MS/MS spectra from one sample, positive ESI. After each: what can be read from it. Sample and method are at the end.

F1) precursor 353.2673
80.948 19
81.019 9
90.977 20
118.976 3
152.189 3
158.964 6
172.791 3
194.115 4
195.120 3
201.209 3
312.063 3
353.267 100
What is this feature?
Unknown. RT = 325 s

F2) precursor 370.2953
81.070 5 C6H9+
95.086 5 C7H11+
102.055 39 C4H8NO2+
120.066 100 C4H10NO3+
121.101 7 C9H13+
135.117 5 C10H15+
370.296 10 C21H40NO4+ precursor
What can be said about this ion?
The ion is C21H40NO4+. Class: Carboxylic acids and derivatives. Estimated probability 1.00. RT = 326 s

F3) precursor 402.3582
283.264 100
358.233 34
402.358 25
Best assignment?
Not annotated. RT = 326 s

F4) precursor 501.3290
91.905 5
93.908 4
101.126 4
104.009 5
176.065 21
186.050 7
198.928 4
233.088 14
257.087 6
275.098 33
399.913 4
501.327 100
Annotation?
Unassigned. RT = 329 s

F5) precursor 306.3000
85.101 100 C6H13+
89.060 47
99.117 11 C7H15+
107.070 83 C4H11O3+ (C13H29N lost)
113.133 10 C8H17+ (C9H23NO3 lost)
171.139 6
289.274 31 C17H37O3+ (NH3 lost)
What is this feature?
C17H40NO3+; most likely C17H36O3 as [M+NH4]+. No structure assigned. Class: Organooxygen compounds. Estimated probability 0.94. RT = 330 s.
Candidates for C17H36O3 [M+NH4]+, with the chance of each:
- 16% 2-(2-tridecoxyethoxy)ethanol, CCCCCCCCCCCCCOCCOCCO
- 8% 2-[2-(11-methyldodecoxy)ethoxy]ethanol, CC(C)CCCCCCCCCCOCCOCCO
- 3% CCC(C)CCCCCCCCCOCCOCCO (in silico)
- 73% other

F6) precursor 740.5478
81.070 12 C6H9+
83.086 10 C6H11+
85.102 5 C6H13+
95.086 18 C7H11+
97.101 8 C7H13+
109.101 13 C8H13+
123.117 8 C9H15+
299.258 6 C18H35O3+
551.504 100 C35H67O4+ (C3H12NO6P lost)
Best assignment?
[M+NH4]+ of PG 32:0, C38H75O10P (rule-based lipid annotation). RT = 330 s

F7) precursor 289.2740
85.101 100 C6H13+
89.060 65
99.117 5 C7H15+ (C10H22O3 lost)
107.070 62 C4H11O3+ (C13H26 lost)
What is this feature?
C17H37O3+; most likely C17H36O3 as [M+H]+. No structure assigned. Estimated probability 0.98. RT = 331 s

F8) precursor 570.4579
89.060 100 C4H9O2+
91.036 5
133.086 65 C6H13O3+
177.113 22 C8H17O4+
221.139 5 C10H21O5+
227.201 20 C14H27O2+
371.228 27 C16H35O9+ (C13H29N lost)
396.847 6
455.378 6
460.404 6
What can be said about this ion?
C29H64NO9+; most likely C29H60O9 as [M+NH4]+. No structure assigned. Class: Organooxygen compounds. Estimated probability 0.94. RT = 333 s.
Candidates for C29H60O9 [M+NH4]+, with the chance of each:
- 26% CCCCCCCCCCCC(C)OCCOCCOCCOCCOCCOCCOCCOCCO
- 14% CCCCCCCCCCCCCOCCOCCOCCOCCOCCOCCOCCOCCO
- 4% CCCCCCCCCCC(CC)OCCOCCOCCOCCOCCOCCOCCOCCO (in silico)
- 3% CCCCCCC(CCCCCC)OCCOCCOCCOCCOCCOCCOCCOCCO (in silico)
- 53% other

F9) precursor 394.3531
85.101 9 C6H13+
89.060 100
107.070 8 C4H11O3+
133.086 52
149.024 5
151.096 10 C6H15O4+
177.112 13
195.123 95 C8H19O5+ (C13H29N lost)
377.327 19 C21H45O5+ (NH3 lost)
Identity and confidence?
C21H48NO5+; most likely C21H44O5 as [M+NH4]+. No structure assigned. Class: Organooxygen compounds. Estimated probability 0.97. RT = 335 s.
Candidates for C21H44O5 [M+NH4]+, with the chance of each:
- 13% 2-[2-[2-(2-tridecoxyethoxy)ethoxy]ethoxy]ethanol, CCCCCCCCCCCCCOCCOCCOCCOCCO
- 6% 2-[2-[2-(2-tridecan-7-yloxyethoxy)ethoxy]ethoxy]ethanol, CCCCCCC(CCCCCC)OCCOCCOCCOCCO
- 4% CCCCCCCCCCCC(C)OCCOCCOCCOCCO (in silico)
- 77% other

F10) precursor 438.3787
81.070 5 C6H9+
85.102 7 C6H13+
89.060 100
91.903 5
95.086 5 C7H11+
133.086 72
151.096 4 C6H15O4+
177.112 12
227.201 5 C14H27O2+
239.149 76 C10H23O6+ (C13H29N lost)
385.349 4
403.359 9
421.357 7
Identity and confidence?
C23H52NO6+; most likely C23H48O6 as [M+NH4]+. No structure assigned. Class: Organooxygen compounds. Estimated probability 0.93. RT = 335 s.
Candidates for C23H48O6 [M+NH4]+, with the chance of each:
- 22% 2-[2-[2-[2-(2-tridecoxyethoxy)ethoxy]ethoxy]ethoxy]ethanol, CCCCCCCCCCCCCOCCOCCOCCOCCOCCO
- 5% CCCCCCCCCCCC(C)OCCOCCOCCOCCOCCO (in silico)
- 73% other

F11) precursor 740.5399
81.070 10 C6H9+
83.086 9 C6H11+
95.086 13 C7H11+
97.101 8 C7H13+
109.102 11 C8H13+
123.117 6 C9H15+
299.258 8 C18H35O3+
327.289 4 C20H39O3+
551.504 100 C35H67O4+ (C3H12NO6P lost)
Best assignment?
C38H79NO10P+; most likely C38H75O10P as [M+NH4]+. No structure assigned. Class: Glycerophospholipids. Estimated probability 0.94. RT = 335 s

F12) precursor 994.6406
84.045 19 C4H6NO+
86.097 100 C5H12N+
102.055 14 C4H8NO2+
130.050 7 C5H8NO3+
183.113 7 C9H15N2O2+
185.165 14 C10H21N2O+
195.174 4 C13H23O+
199.181 31 C11H23N2O+
201.123 26 C9H17N2O3+
212.201 8 C13H26NO+
213.160 7 C11H21N2O2+
215.103 5 C9H15N2O4+
227.175 28 C12H23N2O2+
229.119 16
231.170 8 C11H23N2O3+
255.171 4 C13H23N2O3+
269.186 5 C14H25N2O3+
296.225 5
314.233 5
324.217 19
326.243 5
328.187 19 C15H26N3O5+
342.231 24 C21H30N2O2+•
395.264 6
437.302 7
441.270 16
455.313 12
554.364 5
568.397 8
667.462 5
671.435 24
994.647 5 C50H88N7O13+ precursor
Identity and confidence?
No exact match. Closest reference: Surfactin A, CC(C)CCCCCCCC1CC(=O)NC(CCC(=O)O)C(=O)NC(CC(C)C)C(=O)NC(CC(C)C)C(=O)NC(C(C)C)C(=O)NC(CC(=O)O)C(=O)NC(CC(C)C)C(=O)NC(CC(C)C)C(=O)O1 ([M+H]+ 1008.6591), shifted by -14.0157 (-CH2). Ion C50H88N7O13+, neutral C50H87N7O13. Most simply one CH2 fewer (demethylated form or lower homolog), position undetermined. RT = 336 s

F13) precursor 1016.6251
207.878 1
253.154 2 C13H21N2O3+
267.168 1
320.232 14 C16H31N3NaO2+
346.200 2
365.254 5
368.181 3
375.275 3
391.268 21
431.285 2
463.253 7
481.265 10
544.374 2
547.036 1
594.346 6
643.442 5
688.472 1
693.417 6
714.479 5
741.152 1
786.467 5 C41H64N5O10+
790.995 2
804.480 3
917.561 3
1016.626 100 C50H87N7NaO13+ precursor
What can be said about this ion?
C50H87N7NaO13+; most likely C50H87N7O13 as [M+Na]+. No structure assigned. Class: Peptidomimetics. Estimated probability 0.98. RT = 338 s.
Candidates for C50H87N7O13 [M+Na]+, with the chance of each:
- 43% CC(C)CCCCCCCC1CC(=O)NC(CCC(=O)O)C(=O)NC(CC(C)C)C(=O)NC(CC(C)C)C(=O)NC(C(C)C)C(=O)NC(CC(=O)O)C(=O)NC(CC(C)C)C(=O)NC(C(C)C)C(=O)O1
- 6% CCC(C)CCCCCCC1CC(=O)NC(CCC(=O)O)C(=O)NC(CC(C)C)C(=O)NC(CC(C)C)C(=O)NC(C(C)C)C(=O)NC(CC(=O)O)C(=O)NC(CC(C)C)C(=O)NC(C(C)C)C(=O)O1
- 51% other

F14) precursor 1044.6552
164.069 1
267.169 4 C12H24N2NaO3+
320.231 11
347.241 1
348.227 1 C17H31N3NaO3+
350.170 1
360.216 3
365.253 6
366.237 3
368.181 2
375.274 3
391.268 26
445.301 1
463.253 8
481.264 16
558.391 3
594.348 8
657.456 5
703.462 1
707.433 6
728.494 7
800.482 6
818.486 3
931.579 3
972.671 1
1044.657 100 C52H91N7NaO13+ precursor
Identity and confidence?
[M+Na]+, C52H91N7O13, O=C1NC(CC(C)C)C(=O)OC(CCCCCCCCC(C)C)CC(=O)NC(CCC(=O)O)C(=O)NC(CC(C)C)C(=O)NC(CC(C)C)C(=O)NC(C(C)C)C(=O)NC(CC(=O)O)C(=O)NC1CC(C)C, Surfactin B [level 2] Chain isomers are possible. Class: Organic acids and derivatives > Peptidomimetics. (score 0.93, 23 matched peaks). RT = 340 s

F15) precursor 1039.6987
84.045 18 C4H6NO+
86.097 100 C5H12N+
102.055 12 C4H8NO2+
130.050 9 C5H8NO3+
132.102 6 C6H14NO2+
154.159 5 C10H20N+
183.113 8 C9H15N2O2+
185.165 9 C10H21N2O+
199.181 32 C11H23N2O+
200.165 4 C11H22NO2+
201.123 25 C9H17N2O3+
213.160 5 C11H21N2O2+
226.217 8 C14H28NO+
227.176 29 C12H23N2O2+
229.119 15 C10H17N2O4+
245.186 8 C12H25N2O3+
267.243 4 C16H31N2O+
283.202 5 C15H27N2O3+
296.198 5 C15H26N3O3+
310.238 5 C18H32NO3+
328.188 14
328.248 5 C18H34NO4+
338.233 23
342.203 9 C16H28N3O5+
356.244 23
395.267 6
441.272 16
451.317 9
469.327 14
582.413 9
685.450 33
1022.674 10 C52H92N7O13+ (NH3 lost)
Best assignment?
[M+NH4]+ of C52H91N7O13: Surfactin B, CC(C)CCCCCCCCC1CC(=O)NC(CCC(=O)O)C(=O)NC(CC(C)C)C(=O)NC(CC(C)C)C(=O)NC(C(C)C)C(=O)NC(CC(=O)O)C(=O)NC(CC(C)C)C(=O)NC(CC(C)C)C(=O)O1, or an isomer much like it. Class: Peptidomimetics. Estimated probability 0.98. RT = 341 s.
Candidates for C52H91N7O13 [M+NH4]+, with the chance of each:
- 17% Surfactin B, CC(C)CCCCCCCCC1CC(=O)NC(CCC(=O)O)C(=O)NC(CC(C)C)C(=O)NC(CC(C)C)C(=O)NC(C(C)C)C(=O)NC(CC(=O)O)C(=O)NC(CC(C)C)C(=O)NC(CC(C)C)C(=O)O1
- 9% Surfactin, CCCCCCCCCCCC1CC(=O)NC(CCC(=O)O)C(=O)NC(CC(C)C)C(=O)NC(CC(C)C)C(=O)NC(C(C)C)C(=O)NC(CC(=O)O)C(=O)NC(CC(C)C)C(=O)NC(CC(C)C)C(=O)O1
- 6% CCC(C)C1NC(=O)C(CC(C)C)NC(=O)C(CC(=O)O)NC(=O)C(C(C)C)NC(=O)C(CC(C)C)NC(=O)C(CC(C)C)NC(=O)C(CCC(=O)O)NC(=O)CC(CCCCCCCCC(C)C)OC1=O
- 4% CCC(C)CCCCCCCC1CC(=O)NC(CCC(=O)O)C(=O)NC(CC(C)C)C(=O)NC(CC(C)C)C(=O)NC(C(C)C)C(=O)NC(CC(=O)O)C(=O)NC(CC(C)C)C(=O)NC(CC(C)C)C(=O)O1
- 64% other

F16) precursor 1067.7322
84.045 17 C4H6NO+
86.097 100 C5H12N+
91.905 7
102.055 13 C4H8NO2+
130.050 6 C5H8NO3+
132.102 7 C6H14NO2+
183.113 10 C9H15N2O2+
185.165 7 C10H21N2O+
199.181 31 C11H23N2O+
201.123 23 C9H17N2O3+
213.160 5 C11H21N2O2+
226.217 8 C14H28NO+
227.176 27 C12H23N2O2+
229.119 13 C10H17N2O4+
245.186 7 C12H25N2O3+
255.172 4
283.203 7 C15H27N2O3+
296.197 4 C15H26N3O3+
310.239 4 C18H32NO3+
328.186 13 C15H26N3O5+
338.233 20
342.202 9 C16H28N3O5+
356.244 21
395.266 8
423.261 5
423.319 4
441.272 12
451.318 7
469.328 11
564.401 4
582.410 10
667.440 5
685.451 30
778.488 5 C41H68N3O11+
1022.664 11
Which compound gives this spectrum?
[M+NH4]+ of C54H95N7O13: Surfactin D, CC(C)CCCCCCCCCCC1CC(=O)NC(CCC(=O)O)C(=O)NC(CC(C)C)C(=O)NC(CC(C)C)C(=O)NC(C(C)C)C(=O)NC(CC(=O)O)C(=O)NC(CC(C)C)C(=O)NC(CC(C)C)C(=O)O1, or an isomer much like it. Class: Peptidomimetics. Estimated probability 0.96. RT = 341 s

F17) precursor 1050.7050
84.045 17 C4H6NO+
86.097 100 C5H12N+
102.055 14 C4H8NO2+
130.050 6 C5H8NO3+
154.159 7 C10H20N+
170.118 5 C9H16NO2+
183.113 6 C9H15N2O2+
199.180 34 C11H23N2O+
201.124 20 C9H17N2O3+
227.175 21 C12H23N2O2+
229.119 15 C10H17N2O4+
240.232 7 C15H30NO+
245.186 7 C12H25N2O3+
283.202 5 C15H27N2O3+
296.197 7 C15H26N3O3+
342.203 14
352.249 15
370.259 17
384.276 5
455.287 15
465.333 5
483.344 7
596.424 8 C27H58N5O9+
699.467 16
Best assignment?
C54H96N7O13+; most likely C54H95N7O13 as [M+H]+. No structure assigned. Class: Peptidomimetics. Estimated probability 0.98. RT = 348 s.
Candidates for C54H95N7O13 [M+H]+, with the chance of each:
- 19% CC(C)CCCCCCCCCC1CC(=O)NC(CCC(=O)O)C(=O)NC(CC(C)C)C(=O)NC(CC(C)C)C(=O)NC(CC(C)C)C(=O)NC(CC(=O)O)C(=O)NC(CC(C)C)C(=O)NC(CC(C)C)C(=O)O1 (in silico)
- 3% [Ile4,7]Surfactin, CCCCCCCCCCCCC1CC(=O)NC(CCC(=O)O)C(=O)NC(CC(C)C)C(=O)NC(CC(C)C)C(=O)NC(C(C)CC)C(=O)NC(CC(=O)O)C(=O)NC(CC(C)C)C(=O)NC(C(C)CC)C(=O)O1
- 78% other

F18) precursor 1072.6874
91.904 6
154.084 2
214.118 2
267.169 3 C12H24N2NaO3+
320.232 15 C16H31N3NaO2+
354.200 2
365.253 5
366.234 3 C14H32N5O6+
375.277 2
388.244 2
391.269 26
444.136 2
463.257 8
481.264 15
594.351 6
685.492 7
707.428 8 C32H64N2NaO13+
756.531 5
828.515 4 C44H70N5O10+
846.529 3
859.983 2
959.602 5 C48H84N6NaO12+ (C6H11NO lost)
1072.688 100 C54H95N7NaO13+ precursor
What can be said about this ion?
[M+Na]+ of C54H95N7O13: Surfactin D, CC(C)CCCCCCCCCCC1CC(=O)NC(CCC(=O)O)C(=O)NC(CC(C)C)C(=O)NC(CC(C)C)C(=O)NC(C(C)C)C(=O)NC(CC(=O)O)C(=O)NC(CC(C)C)C(=O)NC(CC(C)C)C(=O)O1, or an isomer much like it. Class: Peptidomimetics. Estimated probability 0.92. RT = 349 s.
Candidates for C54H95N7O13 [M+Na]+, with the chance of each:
- 35% Surfactin D, CC(C)CCCCCCCCCCC1CC(=O)NC(CCC(=O)O)C(=O)NC(CC(C)C)C(=O)NC(CC(C)C)C(=O)NC(C(C)C)C(=O)NC(CC(=O)O)C(=O)NC(CC(C)C)C(=O)NC(CC(C)C)C(=O)O1
- 9% CCC(C)CCCCCCCCC1CC(=O)NC(CCC(=O)OC)C(=O)NC(CC(C)C)C(=O)NC(CC(C)C)C(=O)NC(C(C)C)C(=O)NC(CC(=O)O)C(=O)NC(CC(C)C)C(=O)NC(CC(C)C)C(=O)O1
- 7% CCCC1NC(=O)C(CCC(=O)O)NC(=O)CC(CCCCCCCCCCCC(C)C)OC(=O)C(C(C)C)NC(=O)C(CC(C)C)NC(=O)C(CC(=O)O)NC(=O)C(CC(C)C)NC(=O)C(CC(C)C)NC1=O
- 4% CCC(C)C1NC(=O)C(CC(C)C)NC(=O)C(CC(=O)O)NC(=O)C(C(C)C)NC(=O)C(CC(C)C)NC(=O)C(CC(C)C)NC(=O)C(CCC(=O)O)NC(=O)CC(CCCCCCCCCCC(C)C)OC1=O (in silico)
- 4% CCC(C)CCCCCCCCC1CC(=O)NC(CCC(=O)OC)C(=O)NC(CC(C)C)C(=O)NC(CC(C)C)C(=O)NC(C(C)C)C(=O)NC(CC(=O)O)C(=O)NC(CC(C)C)C(=O)NC(C(C)CC)C(=O)O1
- 41% other

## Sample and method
Species: Bacillus subtilis
MS platform: Q Exactive
Study: Bacillus-Fungus interaction IV
Repository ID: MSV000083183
